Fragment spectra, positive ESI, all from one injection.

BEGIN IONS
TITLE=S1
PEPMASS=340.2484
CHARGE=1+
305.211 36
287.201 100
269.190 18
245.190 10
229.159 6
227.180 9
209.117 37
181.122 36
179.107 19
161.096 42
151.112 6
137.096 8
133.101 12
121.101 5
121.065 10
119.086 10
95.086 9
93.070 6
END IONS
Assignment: Composition C19H34NO4+; not identified further. Retention 515 s.
Fragment ions: 93.070 C7H9+; 95.086 C7H11+; 119.086 C9H11+; 121.065 C8H9O+; 121.101 C9H13+; 133.101 C10H13+; 137.096 C9H13O+; 151.112 C10H15O+; 161.096 C11H13O+; 179.107 C11H15O2+; 181.122 C11H17O2+; 209.117 C12H17O3+; 227.180 C17H23+; 229.159 C16H21O+; 245.190 C17H25O+ loss of C2H9NO3; 269.190 C19H25O+ loss of H9NO3; 287.201 C19H27O2+ loss of 2 H2O + NH3; 305.211 C19H29O3+ loss of H2O + NH3

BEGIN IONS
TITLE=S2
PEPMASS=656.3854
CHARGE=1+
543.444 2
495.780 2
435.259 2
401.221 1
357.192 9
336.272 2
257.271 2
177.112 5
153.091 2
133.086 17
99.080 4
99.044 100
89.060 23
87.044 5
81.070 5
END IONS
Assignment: C30H58NO14+; most likely C30H54O14 as [M+NH4]+. No structure assigned. Likely class: Carboxylic acids and derivatives. Retention 515 s.
Fragment ions: 81.070 C6H9+; 87.044 C4H7O2+; 89.060 C4H9O2+; 99.044 C5H7O2+; 99.080 C6H11O+; 133.086 C6H13O3+; 177.112 C8H17O4+; 357.192 C18H29O7+

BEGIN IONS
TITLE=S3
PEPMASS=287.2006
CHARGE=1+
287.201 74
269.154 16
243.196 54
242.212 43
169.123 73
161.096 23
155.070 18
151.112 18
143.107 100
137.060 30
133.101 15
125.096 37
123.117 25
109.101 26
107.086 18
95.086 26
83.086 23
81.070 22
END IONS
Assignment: Composition C19H27O2+; not identified further. Retention 516 s.
Fragment ions: 81.070 C6H9+; 83.086 C6H11+; 95.086 C7H11+; 107.086 C8H11+; 109.101 C8H13+; 123.117 C9H15+; 125.096 C8H13O+; 133.101 C10H13+; 137.060 C8H9O2+; 143.107 C8H15O2+; 151.112 C10H15O+; 161.096 C11H13O+; 169.123 C10H17O2+; 287.201 precursor

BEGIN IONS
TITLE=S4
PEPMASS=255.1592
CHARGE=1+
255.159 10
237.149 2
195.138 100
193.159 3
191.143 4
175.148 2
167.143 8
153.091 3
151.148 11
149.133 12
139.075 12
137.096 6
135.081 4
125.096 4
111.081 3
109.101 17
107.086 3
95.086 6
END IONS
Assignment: Composition C14H23O4+; not identified further. Retention 518 s.
Fragment ions: 95.086 C7H11+; 109.101 C8H13+; 125.096 C8H13O+; 137.096 C9H13O+; 139.075 C8H11O2+; 149.133 C11H17+; 151.148 C11H19+; 167.143 C11H19O+ loss of C3H4O3; 191.143 C13H19O+ loss of CH2O2 + H2O; 195.138 C12H19O2+ loss of C2H4O2; 255.159 precursor

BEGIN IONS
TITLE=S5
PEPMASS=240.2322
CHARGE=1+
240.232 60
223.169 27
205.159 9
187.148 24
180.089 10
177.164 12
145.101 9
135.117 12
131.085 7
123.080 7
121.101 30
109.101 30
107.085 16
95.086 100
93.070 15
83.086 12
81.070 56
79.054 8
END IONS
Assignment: Composition C15H30NO+; not identified further. Retention 519 s.
Fragment ions: 79.054 C6H7+; 81.070 C6H9+; 83.086 C6H11+; 93.070 C7H9+; 95.086 C7H11+; 107.085 C8H11+; 109.101 C8H13+; 121.101 C9H13+; 123.080 C8H11O+; 177.164 C13H21+ loss of C2H9NO; 240.232 precursor

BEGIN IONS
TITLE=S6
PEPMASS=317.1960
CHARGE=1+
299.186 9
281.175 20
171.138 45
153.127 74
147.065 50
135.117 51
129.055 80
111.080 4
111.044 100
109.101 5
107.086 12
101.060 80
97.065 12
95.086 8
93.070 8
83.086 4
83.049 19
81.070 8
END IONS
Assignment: C16H29O6+; most likely C16H28O6 as [M+H]+. No structure assigned. Retention 520 s.
Fragment ions: 81.070 C6H9+; 83.049 C5H7O+; 93.070 C7H9+; 95.086 C7H11+; 97.065 C6H9O+; 101.060 C5H9O2+; 107.086 C8H11+; 109.101 C8H13+; 111.044 C6H7O2+; 111.080 C7H11O+; 129.055 C6H9O3+; 135.117 C10H15+; 147.065 C6H11O4+; 153.127 C10H17O+; 171.138 C10H19O2+; 281.175 C16H25O4+ loss of 2 H2O; 299.186 C16H27O5+ loss of H2O

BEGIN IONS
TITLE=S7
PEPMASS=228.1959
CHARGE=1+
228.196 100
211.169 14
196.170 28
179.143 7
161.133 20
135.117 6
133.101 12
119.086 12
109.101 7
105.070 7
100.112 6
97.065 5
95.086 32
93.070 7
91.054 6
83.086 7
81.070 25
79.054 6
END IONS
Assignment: Composition C13H26NO2+; not identified further. Retention 521 s.
Fragment ions: 79.054 C6H7+; 81.070 C6H9+; 83.086 C6H11+; 91.054 C7H7+; 93.070 C7H9+; 95.086 C7H11+; 97.065 C6H9O+; 100.112 C6H14N+; 105.070 C8H9+; 109.101 C8H13+; 119.086 C9H11+; 133.101 C10H13+ loss of C3H13NO2; 135.117 C10H15+ loss of C3H11NO2; 161.133 C12H17+ loss of CH9NO2; 179.143 C12H19O+ loss of CH7NO; 196.170 C12H22NO+ loss of CH4O; 211.169 C13H23O2+ loss of NH3; 228.196 precursor

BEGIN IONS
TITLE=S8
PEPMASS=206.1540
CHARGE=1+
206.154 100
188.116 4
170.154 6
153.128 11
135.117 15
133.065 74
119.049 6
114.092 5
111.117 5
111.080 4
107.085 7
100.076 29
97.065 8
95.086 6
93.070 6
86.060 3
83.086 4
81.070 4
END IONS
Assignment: Composition C13H20NO+; not identified further. Likely class: Benzene and substituted derivatives. Retention 522 s.
Fragment ions: 81.070 C6H9+; 83.086 C6H11+; 86.060 C4H8NO+; 93.070 C7H9+; 95.086 C7H11+; 97.065 C6H9O+; 100.076 C5H10NO+; 107.085 C8H11+ loss of C5H9NO; 111.080 C7H11O+ loss of C6H9N; 111.117 C8H15+ loss of C5H5NO; 114.092 C6H12NO+ loss of C7H8; 119.049 C8H7O+ loss of C5H13N; 133.065 C9H9O+ loss of C4H11N; 135.117 C10H15+ loss of C3H5NO; 153.128 C10H17O+ loss of C3H3N; 206.154 precursor

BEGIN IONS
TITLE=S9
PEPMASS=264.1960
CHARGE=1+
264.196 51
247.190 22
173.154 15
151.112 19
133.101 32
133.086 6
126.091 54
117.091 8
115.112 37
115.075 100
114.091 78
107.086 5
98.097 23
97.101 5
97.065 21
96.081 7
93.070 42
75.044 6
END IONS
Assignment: Composition C16H26NO2+; not identified further. Retention 523 s.
Fragment ions: 75.044 C3H7O2+; 93.070 C7H9+; 96.081 C6H10N+; 97.065 C6H9O+; 97.101 C7H13+; 98.097 C6H12N+; 107.086 C8H11+; 114.091 C6H12NO+; 115.075 C6H11O2+; 115.112 C7H15O+; 117.091 C6H13O2+; 126.091 C7H12NO+; 133.101 C10H13+; 151.112 C10H15O+; 173.154 C10H21O2+ loss of C6H5N; 264.196 precursor

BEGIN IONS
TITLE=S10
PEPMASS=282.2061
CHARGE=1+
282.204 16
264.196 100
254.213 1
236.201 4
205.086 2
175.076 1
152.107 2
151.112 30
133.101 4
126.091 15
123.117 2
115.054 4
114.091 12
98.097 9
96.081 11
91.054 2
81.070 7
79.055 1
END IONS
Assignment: Composition C16H28NO3+; not identified further. Retention 525 s.
Fragment ions: 81.070 C6H9+; 96.081 C6H10N+; 98.097 C6H12N+; 114.091 C6H12NO+; 126.091 C7H12NO+; 151.112 C10H15O+; 236.201 C15H26NO+ loss of CH2O2; 264.196 C16H26NO2+ loss of H2O; 282.204 precursor

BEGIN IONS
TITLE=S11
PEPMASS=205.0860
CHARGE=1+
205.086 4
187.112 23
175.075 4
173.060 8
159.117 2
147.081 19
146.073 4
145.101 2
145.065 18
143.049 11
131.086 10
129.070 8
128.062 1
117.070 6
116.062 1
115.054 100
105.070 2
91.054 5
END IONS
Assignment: Composition C12H13O3+; not identified further. Retention 526 s.
Fragment ions: 91.054 C7H7+; 115.054 C9H7+ loss of C3H6O3; 117.070 C9H9+ loss of C3H4O3; 129.070 C10H9+ loss of C2H4O3; 131.086 C10H11+ loss of C2H2O3; 143.049 C10H7O+ loss of C2H6O2; 145.065 C10H9O+ loss of C2H4O2; 147.081 C10H11O+ loss of C2H2O2; 173.060 C11H9O2+ loss of CH4O; 205.086 precursor

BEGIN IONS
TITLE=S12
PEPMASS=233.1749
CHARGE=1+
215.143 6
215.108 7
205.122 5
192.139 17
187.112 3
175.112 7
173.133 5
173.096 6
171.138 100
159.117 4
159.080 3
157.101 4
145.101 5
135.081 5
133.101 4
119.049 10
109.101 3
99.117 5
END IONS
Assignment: C12H25O4+; most likely C12H24O4 as [M+H]+. No structure assigned. Retention 526 s.
Fragment ions: 99.117 C7H15+; 135.081 C9H11O+ loss of C3H14O3; 145.101 C11H13+ loss of CH12O4; 171.138 C10H19O2+ loss of C2H6O2

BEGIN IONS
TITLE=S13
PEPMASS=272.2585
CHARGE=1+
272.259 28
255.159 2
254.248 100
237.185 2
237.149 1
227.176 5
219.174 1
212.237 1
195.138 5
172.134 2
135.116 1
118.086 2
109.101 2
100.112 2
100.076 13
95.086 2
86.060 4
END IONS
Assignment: C16H34NO2+; most likely C16H33NO2 as [M+H]+. No structure assigned. Retention 528 s.
Fragment ions: 86.060 C4H8NO+; 100.076 C5H10NO+; 254.248 C16H32NO+ loss of H2O; 272.259 precursor

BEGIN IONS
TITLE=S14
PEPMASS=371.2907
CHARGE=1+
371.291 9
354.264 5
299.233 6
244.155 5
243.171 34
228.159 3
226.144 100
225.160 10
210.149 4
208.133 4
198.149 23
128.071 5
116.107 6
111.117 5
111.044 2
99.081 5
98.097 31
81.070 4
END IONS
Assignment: Composition C20H39N2O4+; not identified further. Retention 528 s.
Fragment ions: 98.097 C6H12N+; 99.081 C6H11O+; 111.117 C8H15+; 116.107 C6H14NO+; 128.071 C6H10NO2+; 198.149 C11H20NO2+; 210.149 C12H20NO2+; 225.160 C12H21N2O2+; 226.144 C12H20NO3+; 243.171 C12H23N2O3+; 244.155 C12H22NO4+; 299.233 C16H31N2O3+ loss of C4H8O; 354.264 C20H36NO4+ loss of NH3; 371.291 precursor

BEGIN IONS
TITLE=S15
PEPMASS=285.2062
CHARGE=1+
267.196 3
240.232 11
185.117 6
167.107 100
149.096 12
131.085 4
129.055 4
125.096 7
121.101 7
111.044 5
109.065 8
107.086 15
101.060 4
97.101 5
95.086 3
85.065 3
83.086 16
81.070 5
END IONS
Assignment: Composition C16H29O4+; not identified further. Retention 535 s.
Fragment ions: 81.070 C6H9+; 83.086 C6H11+; 97.101 C7H13+; 101.060 C5H9O2+; 107.086 C8H11+; 109.065 C7H9O+; 111.044 C6H7O2+; 121.101 C9H13+; 125.096 C8H13O+; 129.055 C6H9O3+; 131.085 C10H11+; 149.096 C10H13O+; 167.107 C10H15O2+; 185.117 C10H17O3+

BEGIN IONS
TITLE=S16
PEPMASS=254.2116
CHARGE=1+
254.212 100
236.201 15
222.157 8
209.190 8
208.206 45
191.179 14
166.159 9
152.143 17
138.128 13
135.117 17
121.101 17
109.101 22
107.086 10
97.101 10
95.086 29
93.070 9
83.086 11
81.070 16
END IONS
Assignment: Composition C15H28NO2+; not identified further. Retention 535 s.
Fragment ions: 81.070 C6H9+; 83.086 C6H11+; 93.070 C7H9+; 95.086 C7H11+; 97.101 C7H13+; 107.086 C8H11+; 109.101 C8H13+; 121.101 C9H13+; 135.117 C10H15+; 138.128 C9H16N+; 152.143 C10H18N+; 166.159 C11H20N+ loss of C4H8O2; 191.179 C14H23+ loss of CH5NO2; 208.206 C14H26N+ loss of CH2O2; 209.190 C14H25O+ loss of CH3NO; 236.201 C15H26NO+ loss of H2O; 254.212 precursor

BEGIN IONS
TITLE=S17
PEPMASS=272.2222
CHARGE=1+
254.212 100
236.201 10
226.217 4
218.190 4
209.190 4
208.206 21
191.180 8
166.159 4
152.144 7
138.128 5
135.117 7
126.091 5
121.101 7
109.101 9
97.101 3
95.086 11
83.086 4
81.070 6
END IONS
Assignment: C15H30NO3+; most likely C15H29NO3 as [M+H]+. No structure assigned. Retention 536 s.
Fragment ions: 81.070 C6H9+; 83.086 C6H11+; 95.086 C7H11+; 109.101 C8H13+; 121.101 C9H13+; 126.091 C7H12NO+; 135.117 C10H15+; 138.128 C9H16N+; 152.144 C10H18N+; 166.159 C11H20N+; 191.180 C14H23+ loss of CH7NO3; 208.206 C14H26N+ loss of CH2O2 + H2O; 226.217 C14H28NO+ loss of CH2O2; 236.201 C15H26NO+ loss of 2 H2O; 254.212 C15H28NO2+ loss of H2O
Candidates for C15H29NO3 [M+H]+, with the chance of each: 15-amino-15-oxopentadecanoic acid, NC(=O)CCCCCCCCCCCCCC(=O)O (in silico), p=16%; not listed, p=84%

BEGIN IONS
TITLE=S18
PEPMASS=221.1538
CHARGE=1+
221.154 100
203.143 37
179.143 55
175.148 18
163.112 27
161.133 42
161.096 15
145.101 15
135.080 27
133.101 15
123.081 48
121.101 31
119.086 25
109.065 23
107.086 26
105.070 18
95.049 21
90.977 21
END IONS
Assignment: Composition C14H21O2+; not identified further. Retention 537 s.
Fragment ions: 95.049 C6H7O+; 105.070 C8H9+; 107.086 C8H11+; 109.065 C7H9O+; 119.086 C9H11+; 121.101 C9H13+; 123.081 C8H11O+ loss of C6H10O; 133.101 C10H13+ loss of C4H8O2; 135.080 C9H11O+ loss of C5H10O; 145.101 C11H13+ loss of C3H8O2; 161.096 C11H13O+ loss of C3H8O; 161.133 C12H17+ loss of C2H4O2; 163.112 C11H15O+ loss of C3H6O; 175.148 C13H19+ loss of CH2O2; 179.143 C12H19O+ loss of C2H2O; 203.143 C14H19O+ loss of H2O; 221.154 precursor

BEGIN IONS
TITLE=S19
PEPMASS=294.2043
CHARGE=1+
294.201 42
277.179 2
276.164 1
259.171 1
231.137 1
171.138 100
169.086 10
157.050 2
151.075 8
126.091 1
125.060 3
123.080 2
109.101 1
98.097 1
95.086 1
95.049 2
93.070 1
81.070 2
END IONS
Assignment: C15H29NNaO3+; most likely C15H29NO3 as [M+Na]+. No structure assigned. Another ion of the same compound would help confirm this. Retention 537 s.
Fragment ions: 151.075 C9H11O2+; 169.086 C9H13O3+; 171.138 C10H19O2+; 294.201 precursor

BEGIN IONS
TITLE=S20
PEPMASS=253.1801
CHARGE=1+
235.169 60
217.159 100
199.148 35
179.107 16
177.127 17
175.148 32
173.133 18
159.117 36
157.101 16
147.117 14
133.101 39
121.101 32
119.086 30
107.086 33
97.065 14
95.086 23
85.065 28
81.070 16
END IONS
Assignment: Composition C15H25O3+; not identified further. Retention 539 s.
Fragment ions: 81.070 C6H9+; 85.065 C5H9O+; 95.086 C7H11+; 97.065 C6H9O+; 107.086 C8H11+; 119.086 C9H11+; 121.101 C9H13+; 133.101 C10H13+; 147.117 C11H15+; 157.101 C12H13+ loss of C3H12O3; 159.117 C12H15+ loss of C3H10O3; 173.133 C13H17+ loss of C2H8O3; 175.148 C13H19+ loss of C2H6O3; 177.127 C12H17O+ loss of C3H8O2; 179.107 C11H15O2+ loss of C4H10O; 199.148 C15H19+ loss of 3 H2O; 217.159 C15H21O+ loss of 2 H2O; 235.169 C15H23O2+ loss of H2O

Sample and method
Source given for the study: environmental samples
MS platform: Q Exactive
Study design: Environmental dissolved organic matter (DOM) samples were collected from coral reefs in Mo'orea, Polynesia in 2021, apparently in a diel sampling design.
Material: reef water dissolved organic matter
Setting: coral reef
Data set: Moorea2021 Diel PearlJam Recharge
Keywords: Coral reefs, DOM
MassIVE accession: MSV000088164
